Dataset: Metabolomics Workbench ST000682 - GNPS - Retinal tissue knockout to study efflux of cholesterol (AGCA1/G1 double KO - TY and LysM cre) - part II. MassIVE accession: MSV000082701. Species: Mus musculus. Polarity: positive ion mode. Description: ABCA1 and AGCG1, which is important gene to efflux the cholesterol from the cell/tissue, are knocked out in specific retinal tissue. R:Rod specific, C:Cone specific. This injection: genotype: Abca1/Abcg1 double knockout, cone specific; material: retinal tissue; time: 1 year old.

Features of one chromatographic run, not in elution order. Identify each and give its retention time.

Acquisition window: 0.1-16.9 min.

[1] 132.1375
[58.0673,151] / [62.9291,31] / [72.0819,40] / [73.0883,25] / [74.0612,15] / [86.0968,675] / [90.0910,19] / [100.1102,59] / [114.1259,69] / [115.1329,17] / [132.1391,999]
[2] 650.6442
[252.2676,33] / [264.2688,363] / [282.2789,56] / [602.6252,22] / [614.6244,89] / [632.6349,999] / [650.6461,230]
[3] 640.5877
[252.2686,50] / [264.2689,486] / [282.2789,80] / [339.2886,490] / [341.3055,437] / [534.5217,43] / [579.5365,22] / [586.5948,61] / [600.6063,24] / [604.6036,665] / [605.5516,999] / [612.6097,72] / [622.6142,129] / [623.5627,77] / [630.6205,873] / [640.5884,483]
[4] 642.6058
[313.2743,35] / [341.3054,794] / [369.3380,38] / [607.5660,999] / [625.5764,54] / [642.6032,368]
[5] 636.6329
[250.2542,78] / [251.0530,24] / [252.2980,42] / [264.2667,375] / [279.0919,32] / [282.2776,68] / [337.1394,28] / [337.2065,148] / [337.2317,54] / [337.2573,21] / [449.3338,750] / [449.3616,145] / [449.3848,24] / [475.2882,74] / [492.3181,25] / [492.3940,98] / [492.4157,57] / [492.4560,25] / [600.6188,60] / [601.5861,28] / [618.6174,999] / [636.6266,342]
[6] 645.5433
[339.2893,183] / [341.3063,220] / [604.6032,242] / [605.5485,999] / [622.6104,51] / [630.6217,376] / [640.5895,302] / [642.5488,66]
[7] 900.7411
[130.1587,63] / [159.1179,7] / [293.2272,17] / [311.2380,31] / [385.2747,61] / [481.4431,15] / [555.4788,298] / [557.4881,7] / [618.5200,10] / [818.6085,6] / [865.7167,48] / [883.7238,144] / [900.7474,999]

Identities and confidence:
1 (132.1375): Ion C7H18NO+, likely [M+H]+ of C7H17NO; structure open. tR 8.9 min.
Annotated peaks: m/z 86.0968 C5H12N+ (C2H6O lost); m/z 132.1391 C7H18NO+ precursor
2 (650.6442): ceramide; Cer 18:1;O2/24:0; C42H83NO3; [M+H]+. tR 8.9 min.
Annotated peaks: m/z 264.2688 C18H34N+; m/z 282.2789 C18H36NO+; m/z 614.6244 C42H80NO+ (2 H2O lost); m/z 632.6349 C42H82NO2+ (H2O lost); m/z 650.6461 C42H84NO3+ precursor
3 (640.5877): Ion formula C39H78NO5+; adduct and structure open. tR 8.4 min.
Annotated peaks: m/z 252.2686 C17H34N+; m/z 264.2689 C18H34N+; m/z 282.2789 C18H36NO+; m/z 339.2886 C21H39O3+; m/z 341.3055 C21H41O3+; m/z 534.5217 C35H68NO2+; m/z 605.5516 C39H73O4+ (H2O + NH3 lost); m/z 623.5627 C39H75O5+ (NH3 lost); m/z 640.5884 C39H78NO5+ precursor
4 (642.6058): Head-group and chain ions give diacylglycerol: DG 18:0_18:0, C39H76O5, [M+NH4]+. tR 8.8 min.
Annotated peaks: m/z 341.3054 C21H41O3+; m/z 607.5660 C39H75O4+ (H2O + NH3 lost); m/z 625.5764 C39H77O5+ (NH3 lost); m/z 642.6032 C39H80NO5+ precursor
5 (636.6329): Level 3: Cer 18:1;O2/23:0 | C41H81NO3 | [M+H]+. Double-bond positions are not determined. tR 8.7 min.
Annotated peaks: m/z 250.2542 C17H32N+; m/z 282.2776 C18H36NO+; m/z 618.6174 C41H80NO2+ (H2O lost); m/z 636.6266 C41H82NO3+ precursor
6 (645.5433): Ion C39H74NaO5+, likely [M+Na]+ of C39H74O5; structure open. Class: Glycerolipids. tR 8.5 min.
Annotated peaks: m/z 339.2893 C21H39O3+; m/z 341.3063 C21H41O3+
7 (900.7411): Ion formula C59H98NO5+; adduct and structure open. tR 9.5 min.
Annotated peaks: m/z 293.2272 C22H29+; m/z 311.2380 C22H31O+; m/z 385.2747 C25H37O3+; m/z 481.4431 C34H57O+; m/z 555.4788 C37H63O3+; m/z 900.7474 C59H98NO5+ precursor
